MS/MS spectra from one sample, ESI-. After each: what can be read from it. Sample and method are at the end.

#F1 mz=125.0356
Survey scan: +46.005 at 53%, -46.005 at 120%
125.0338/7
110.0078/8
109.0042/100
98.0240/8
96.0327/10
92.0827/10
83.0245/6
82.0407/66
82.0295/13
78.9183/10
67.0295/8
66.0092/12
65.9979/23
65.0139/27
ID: Main product ions: 109.0042 C4HN2O2-, 65.9979 C3NO-, 65.0139 C3HN2-. Composition C5H5N2O2-; not identified further. RT = 17.0 min CE 40.

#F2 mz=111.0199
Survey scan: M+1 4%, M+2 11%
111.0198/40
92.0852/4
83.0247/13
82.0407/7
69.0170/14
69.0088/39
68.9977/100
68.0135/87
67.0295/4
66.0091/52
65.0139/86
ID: Composition C4H3N2O2-; not identified further. RT = 17.1 min CE 40.

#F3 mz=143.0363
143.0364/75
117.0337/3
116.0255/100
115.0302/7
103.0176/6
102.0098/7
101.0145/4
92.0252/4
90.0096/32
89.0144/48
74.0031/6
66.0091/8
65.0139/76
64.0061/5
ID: Main product ions: 90.0096 C4N3-, 65.0139 C3HN2-. Ion C7H3N4-, likely [M-H]- of C7H4N4; structure open. RT = 17.0 min CE 40.

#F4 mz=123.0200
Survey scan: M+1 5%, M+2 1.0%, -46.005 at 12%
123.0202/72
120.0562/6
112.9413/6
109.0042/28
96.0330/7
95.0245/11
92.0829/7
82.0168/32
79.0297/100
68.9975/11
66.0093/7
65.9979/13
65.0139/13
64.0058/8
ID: Main product ions: 109.0042 C4HN2O2-, 79.0297 C4H3N2-, 65.9979 C3NO-. Composition C5H3N2O2-; not identified further. RT = 17.2 min CE 40.

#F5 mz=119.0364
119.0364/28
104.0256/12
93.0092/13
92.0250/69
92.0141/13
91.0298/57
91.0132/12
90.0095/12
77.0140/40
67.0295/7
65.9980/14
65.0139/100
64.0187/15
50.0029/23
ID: Fragments: 92.0250 C4H2N3-, 90.0095 C4N3-, 77.0140 C4HN2-, 65.0139 C3HN2-, 64.0187 C4H2N-, 50.0029 C3N-. Ion C5H3N4-, likely [M-H]- of C5H4N4; structure open. RT = 17.1 min CE 40.

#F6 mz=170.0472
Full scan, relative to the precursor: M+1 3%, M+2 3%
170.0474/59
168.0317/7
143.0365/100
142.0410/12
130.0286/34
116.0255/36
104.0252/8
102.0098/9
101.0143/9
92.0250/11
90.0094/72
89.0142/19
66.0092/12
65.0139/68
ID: Fragment formulas: 90.0094 C4N3-, 65.0139 C3HN2-. Ion C8H4N5-, likely [M-H]- of C8H5N5; structure open. RT = 17.1 min CE 40.

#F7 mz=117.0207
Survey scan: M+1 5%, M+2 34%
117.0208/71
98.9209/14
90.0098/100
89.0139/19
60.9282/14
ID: Composition C5HN4-; not identified further. RT = 17.3 min CE 40.

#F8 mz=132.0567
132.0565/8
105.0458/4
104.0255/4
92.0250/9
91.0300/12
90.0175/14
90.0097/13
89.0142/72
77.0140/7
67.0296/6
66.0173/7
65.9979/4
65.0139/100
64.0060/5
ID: Fragment formulas: 90.0097 C4N3-, 65.0139 C3HN2-. Ion C7H6N3-, likely [M-H]- of C7H7N3; structure open. RT = 17.1 min CE 40.

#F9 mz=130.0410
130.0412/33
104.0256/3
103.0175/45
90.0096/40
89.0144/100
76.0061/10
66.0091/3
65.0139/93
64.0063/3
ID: Fragment formulas: 90.0096 C4N3-, 65.0139 C3HN2-. Ion C7H4N3-, likely [M-H]- of C7H5N3; structure open. RT = 17.0 min CE 40.
Structure candidates for C7H5N3 [M-H]-, most likely first: 2-(1,3-dihydropyrrol-2-ylidene)propanedinitrile, N#CC(C#N)=C1CC=CN1 (16%); 2-methylprop-1-ene-1,1,3-tricarbonitrile, CC(CC#N)=C(C#N)C#N (10%); but-3-ene-1,1,1-tricarbonitrile, C=CCC(C#N)(C#N)C#N (4%); not listed (70%)

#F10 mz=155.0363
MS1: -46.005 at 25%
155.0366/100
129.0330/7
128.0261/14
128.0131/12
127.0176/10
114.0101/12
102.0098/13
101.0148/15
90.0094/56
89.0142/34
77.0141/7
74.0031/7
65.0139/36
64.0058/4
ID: Main product ions: 90.0094 C4N3-, 77.0141 C4HN2-. Composition C8H3N4-; not identified further. RT = 17.1 min CE 40.

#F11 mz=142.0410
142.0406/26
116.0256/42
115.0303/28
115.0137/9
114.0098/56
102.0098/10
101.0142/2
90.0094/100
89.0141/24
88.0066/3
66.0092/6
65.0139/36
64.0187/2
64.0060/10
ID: Main product ions: 90.0094 C4N3-, 65.0139 C3HN2-. Composition C8H4N3-; not identified further. RT = 17.1 min CE 40.

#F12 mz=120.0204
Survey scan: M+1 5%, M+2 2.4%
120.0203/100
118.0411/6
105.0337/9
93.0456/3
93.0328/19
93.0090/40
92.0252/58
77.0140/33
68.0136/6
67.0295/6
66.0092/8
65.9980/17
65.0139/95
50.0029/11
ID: Assigned ions: 93.0090 C4HN2O-, 92.0252 C4H2N3-, 77.0140 C4HN2-, 65.9980 C3NO-, 65.0139 C3HN2-, 50.0029 C3N-. Ion C5H2N3O-, likely [M-H]- of C5H3N3O; structure open. RT = 17.0 min CE 40.

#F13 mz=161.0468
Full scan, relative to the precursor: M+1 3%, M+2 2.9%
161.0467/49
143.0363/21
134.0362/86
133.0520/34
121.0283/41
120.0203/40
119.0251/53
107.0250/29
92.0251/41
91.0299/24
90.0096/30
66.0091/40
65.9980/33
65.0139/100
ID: Main product ions: 134.0362 C6H4N3O-, 133.0520 C6H5N4-, 92.0251 C4H2N3-, 65.0139 C3HN2-. Composition C7H5N4O-; not identified further. RT = 17.0 min CE 40.

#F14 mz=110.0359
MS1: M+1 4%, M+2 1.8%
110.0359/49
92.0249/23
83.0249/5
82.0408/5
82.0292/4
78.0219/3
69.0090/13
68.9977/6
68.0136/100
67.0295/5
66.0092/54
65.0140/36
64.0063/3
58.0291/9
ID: Assigned ions: 68.0136 C3H2NO-, 65.0140 C3HN2-. Ion C4H4N3O-, likely [M-H]- of C4H5N3O; structure open. RT = 17.1 min CE 40.

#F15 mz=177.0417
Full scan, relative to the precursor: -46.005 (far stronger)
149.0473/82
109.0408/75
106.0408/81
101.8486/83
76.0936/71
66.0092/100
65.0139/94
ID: Fragments: 149.0473 C6H5N4O-, 109.0408 C5H5N2O-, 106.0408 C5H4N3-, 65.0139 C3HN2-. Composition C7H5N4O2-; not identified further. RT = 17.1 min CE 40.

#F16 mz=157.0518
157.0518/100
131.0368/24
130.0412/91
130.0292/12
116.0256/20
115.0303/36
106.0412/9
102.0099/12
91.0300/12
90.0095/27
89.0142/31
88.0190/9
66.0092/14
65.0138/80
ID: Main product ions: 130.0412 C7H4N3-, 91.0300 C5H3N2-, 90.0095 C4N3-, 65.0138 C3HN2-. Ion C8H5N4-, likely [M-H]- of C8H6N4; structure open. RT = 17.1 min CE 40.

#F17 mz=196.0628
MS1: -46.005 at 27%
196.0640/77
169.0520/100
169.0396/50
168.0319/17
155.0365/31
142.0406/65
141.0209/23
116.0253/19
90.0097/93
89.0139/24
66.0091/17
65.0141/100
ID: Fragments: 169.0520 C9H5N4-, 90.0097 C4N3-, 65.0141 C3HN2-. Composition C10H6N5-; not identified further. RT = 17.1 min CE 40.

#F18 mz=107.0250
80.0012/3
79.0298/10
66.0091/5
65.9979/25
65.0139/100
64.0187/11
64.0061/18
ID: Assigned ions: 79.0298 C4H3N2-, 65.9979 C3NO-, 65.0139 C3HN2-, 64.0187 C4H2N-. Ion C5H3N2O-, likely [M-H]- of C5H4N2O; structure open. RT = 17.1 min CE 40.
Structure candidates for C5H4N2O [M-H]-, most likely first: 2-(1-hydroxyethylidene)propanedinitrile, CC(O)=C(C#N)C#N (11%); 5-methyl-1,2-oxazole-4-carbonitrile, Cc1oncc1C#N (4%); not listed (85%)

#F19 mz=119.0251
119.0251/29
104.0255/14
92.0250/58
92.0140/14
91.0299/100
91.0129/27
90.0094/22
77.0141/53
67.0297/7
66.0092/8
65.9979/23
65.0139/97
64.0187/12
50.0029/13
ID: Composition C6H3N2O-; not identified further. RT = 17.1 min CE 40.

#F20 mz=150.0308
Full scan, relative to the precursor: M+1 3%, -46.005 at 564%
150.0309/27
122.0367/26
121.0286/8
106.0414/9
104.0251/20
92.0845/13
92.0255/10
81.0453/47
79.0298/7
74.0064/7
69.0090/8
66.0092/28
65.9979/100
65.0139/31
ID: Fragment formulas: 122.0367 C5H4N3O-, 92.0255 C4H2N3-, 65.9979 C3NO-, 65.0139 C3HN2-. Composition C6H4N3O2-; not identified further. RT = 17.1 min CE 40.

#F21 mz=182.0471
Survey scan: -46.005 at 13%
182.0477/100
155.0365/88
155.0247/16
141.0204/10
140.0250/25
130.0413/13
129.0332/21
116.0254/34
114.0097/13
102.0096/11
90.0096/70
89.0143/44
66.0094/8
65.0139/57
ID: Main product ions: 90.0096 C4N3-, 65.0139 C3HN2-. Composition C9H4N5-; not identified further. RT = 17.1 min CE 40.

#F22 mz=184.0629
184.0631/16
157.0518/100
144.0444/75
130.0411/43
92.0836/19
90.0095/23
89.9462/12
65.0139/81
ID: Fragment formulas: 157.0518 C8H5N4-, 130.0411 C7H4N3-, 65.0139 C3HN2-. Ion C9H6N5-, likely [M-H]- of C9H7N5; structure open. RT = 17.1 min CE 40.

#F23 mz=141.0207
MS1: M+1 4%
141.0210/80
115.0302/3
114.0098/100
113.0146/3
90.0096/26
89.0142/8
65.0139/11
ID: Ion C7HN4-, likely [M-H]- of C7H2N4; structure open. RT = 17.1 min CE 40.
Structure candidates for C7H2N4 [M-H]-, most likely first: cyclopropane-1,1,2,2-tetracarbonitrile, N#CC1(C#N)CC1(C#N)C#N (8%); prop-1-ene-1,1,3,3-tetracarbonitrile, N#CC(C#N)=CC(C#N)C#N (6%); prop-1-ene-1,1,2,3-tetracarbonitrile, N#CCC(C#N)=C(C#N)C#N (6%); not listed (80%)

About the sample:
Source: Canis lupus familiaris
MS platform: Thermo Q Exactive Orbitrap
Sample: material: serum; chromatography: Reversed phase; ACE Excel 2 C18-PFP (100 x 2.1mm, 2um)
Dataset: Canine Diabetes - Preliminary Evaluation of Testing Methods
